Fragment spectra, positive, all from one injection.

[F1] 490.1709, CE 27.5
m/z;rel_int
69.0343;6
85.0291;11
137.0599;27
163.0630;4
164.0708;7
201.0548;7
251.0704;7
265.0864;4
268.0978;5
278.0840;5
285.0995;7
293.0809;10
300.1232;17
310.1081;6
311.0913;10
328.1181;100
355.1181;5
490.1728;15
Ion formula C24H28NO10+; adduct and structure open. Confidence 0.98.
Annotated peaks: 69.0343 = C4H5O+; 85.0291 = C4H5O2+; 137.0599 = C8H9O2+; 164.0708 = C9H10NO2+; 201.0548 = C12H9O3+; 251.0704 = C16H11O3+; 265.0864 = C17H13O3+; 268.0978 = C16H14NO3+; 293.0809 = C18H13O4+; 300.1232 = C17H18NO4+; 310.1081 = C18H16NO4+; 311.0913 = C18H15O5+; 328.1181 = C18H18NO5+; 355.1181 = C20H19O6+; 490.1728 = C24H28NO10+ precursor

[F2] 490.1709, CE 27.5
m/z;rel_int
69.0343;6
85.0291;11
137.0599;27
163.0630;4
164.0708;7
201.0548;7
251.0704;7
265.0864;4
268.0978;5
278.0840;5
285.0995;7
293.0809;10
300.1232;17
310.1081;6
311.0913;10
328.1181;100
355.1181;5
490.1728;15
Ion formula C24H28NO10+; adduct and structure open. Confidence 0.98.
Annotated peaks: 69.0343 = C4H5O+; 85.0291 = C4H5O2+; 137.0599 = C8H9O2+; 164.0708 = C9H10NO2+; 201.0548 = C12H9O3+; 251.0704 = C16H11O3+; 265.0864 = C17H13O3+; 268.0978 = C16H14NO3+; 293.0809 = C18H13O4+; 300.1232 = C17H18NO4+; 310.1081 = C18H16NO4+; 311.0913 = C18H15O5+; 328.1181 = C18H18NO5+; 355.1181 = C20H19O6+; 490.1728 = C24H28NO10+ precursor

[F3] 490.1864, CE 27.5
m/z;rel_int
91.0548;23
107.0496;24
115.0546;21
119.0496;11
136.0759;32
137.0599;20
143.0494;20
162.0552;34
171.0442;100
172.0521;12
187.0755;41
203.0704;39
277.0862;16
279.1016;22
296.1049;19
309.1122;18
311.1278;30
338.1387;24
Ion formula C28H28NO7+; adduct and structure open. Confidence 0.98.
Annotated peaks: 91.0548 = C7H7+; 107.0496 = C7H7O+; 115.0546 = C9H7+; 119.0496 = C8H7O+; 136.0759 = C8H10NO+; 137.0599 = C8H9O2+; 143.0494 = C10H7O+; 162.0552 = C9H8NO2+; 171.0442 = C11H7O2+; 172.0521 = C11H8O2+•; 187.0755 = C12H11O2+; 203.0704 = C12H11O3+; 277.0862 = C18H13O3+; 279.1016 = C18H15O3+; 296.1049 = C18H16O4+•; 309.1122 = C19H17O4+; 311.1278 = C19H19O4+; 338.1387 = C20H20NO4+

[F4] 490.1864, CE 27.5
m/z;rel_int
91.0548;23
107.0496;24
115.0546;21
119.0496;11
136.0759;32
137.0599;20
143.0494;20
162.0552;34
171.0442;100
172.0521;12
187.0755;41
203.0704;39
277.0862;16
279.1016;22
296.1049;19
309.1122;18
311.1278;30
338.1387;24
Ion formula C28H28NO7+; adduct and structure open. Confidence 0.98.
Annotated peaks: 91.0548 = C7H7+; 107.0496 = C7H7O+; 115.0546 = C9H7+; 119.0496 = C8H7O+; 136.0759 = C8H10NO+; 137.0599 = C8H9O2+; 143.0494 = C10H7O+; 162.0552 = C9H8NO2+; 171.0442 = C11H7O2+; 172.0521 = C11H8O2+•; 187.0755 = C12H11O2+; 203.0704 = C12H11O3+; 277.0862 = C18H13O3+; 279.1016 = C18H15O3+; 296.1049 = C18H16O4+•; 309.1122 = C19H17O4+; 311.1278 = C19H19O4+; 338.1387 = C20H20NO4+

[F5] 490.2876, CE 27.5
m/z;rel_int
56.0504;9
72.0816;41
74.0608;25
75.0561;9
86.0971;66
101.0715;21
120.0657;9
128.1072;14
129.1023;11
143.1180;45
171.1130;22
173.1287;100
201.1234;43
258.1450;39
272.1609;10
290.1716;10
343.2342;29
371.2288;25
C21H40N5O8+; most likely C21H39N5O8 as [M+H]+. No structure assigned. Confidence 1.00.
Annotated peaks: 56.0504 = C3H6N+; 72.0816 = C4H10N+; 74.0608 = C3H8NO+; 75.0561 = C2H7N2O+; 86.0971 = C5H12N+; 101.0715 = C4H9N2O+; 120.0657 = C4H10NO3+; 128.1072 = C7H14NO+; 129.1023 = C6H13N2O+; 143.1180 = C7H15N2O+; 171.1130 = C8H15N2O2+; 173.1287 = C8H17N2O2+; 201.1234 = C9H17N2O3+; 258.1450 = C11H20N3O4+; 272.1609 = C12H22N3O4+; 290.1716 = C12H24N3O5+; 343.2342 = C16H31N4O4+; 371.2288 = C17H31N4O5+

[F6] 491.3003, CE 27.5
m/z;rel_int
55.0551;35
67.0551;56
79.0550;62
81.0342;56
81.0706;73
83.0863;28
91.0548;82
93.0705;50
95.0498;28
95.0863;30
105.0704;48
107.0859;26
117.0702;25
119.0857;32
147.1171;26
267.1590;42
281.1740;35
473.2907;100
Ion formula C28H43O7+; adduct and structure open. Confidence 0.93.
Annotated peaks: 55.0551 = C4H7+; 67.0551 = C5H7+; 79.0550 = C6H7+; 81.0342 = C5H5O+; 81.0706 = C6H9+; 83.0863 = C6H11+; 91.0548 = C7H7+; 93.0705 = C7H9+; 95.0498 = C6H7O+; 95.0863 = C7H11+; 105.0704 = C8H9+; 107.0859 = C8H11+; 117.0702 = C9H9+; 119.0857 = C9H11+; 147.1171 = C11H15+; 267.1590 = C15H23O4+; 473.2907 = C28H41O6+

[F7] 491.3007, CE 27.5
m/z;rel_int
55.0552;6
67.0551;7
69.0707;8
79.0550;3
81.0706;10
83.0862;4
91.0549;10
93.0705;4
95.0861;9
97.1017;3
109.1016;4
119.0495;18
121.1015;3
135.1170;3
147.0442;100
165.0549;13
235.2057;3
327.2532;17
Ion formula C28H43O7+; adduct and structure open. Confidence 0.98.
Annotated peaks: 55.0552 = C4H7+; 67.0551 = C5H7+; 69.0707 = C5H9+; 81.0706 = C6H9+; 83.0862 = C6H11+; 91.0549 = C7H7+; 95.0861 = C7H11+; 119.0495 = C8H7O+; 147.0442 = C9H7O2+; 165.0549 = C9H9O3+; 327.2532 = C19H35O4+

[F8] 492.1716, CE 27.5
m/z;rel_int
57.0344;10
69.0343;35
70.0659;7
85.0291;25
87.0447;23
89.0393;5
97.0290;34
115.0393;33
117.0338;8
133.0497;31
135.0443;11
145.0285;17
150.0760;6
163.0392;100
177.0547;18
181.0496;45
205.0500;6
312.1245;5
C20H30NO13+; most likely C20H26O13 as [M+NH4]+. No structure assigned. Confidence 0.97.
Annotated peaks: 57.0344 = C3H5O+; 69.0343 = C4H5O+; 85.0291 = C4H5O2+; 87.0447 = C4H7O2+; 89.0393 = C7H5+; 97.0290 = C5H5O2+; 115.0393 = C5H7O3+; 117.0338 = C8H5O+; 133.0497 = C5H9O4+; 135.0443 = C8H7O2+; 145.0285 = C9H5O2+; 150.0760 = C5H12NO4+; 163.0392 = C9H7O3+; 177.0547 = C10H9O3+; 181.0496 = C9H9O4+; 205.0500 = C11H9O4+; 312.1245 = C18H18NO4+

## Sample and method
Species named by the depositors: Solanum nigrum
Mass spectrometer: Q Exactive
Study: Reference metabolome of Solanum nigrum, several tissues, redundant spectra removed
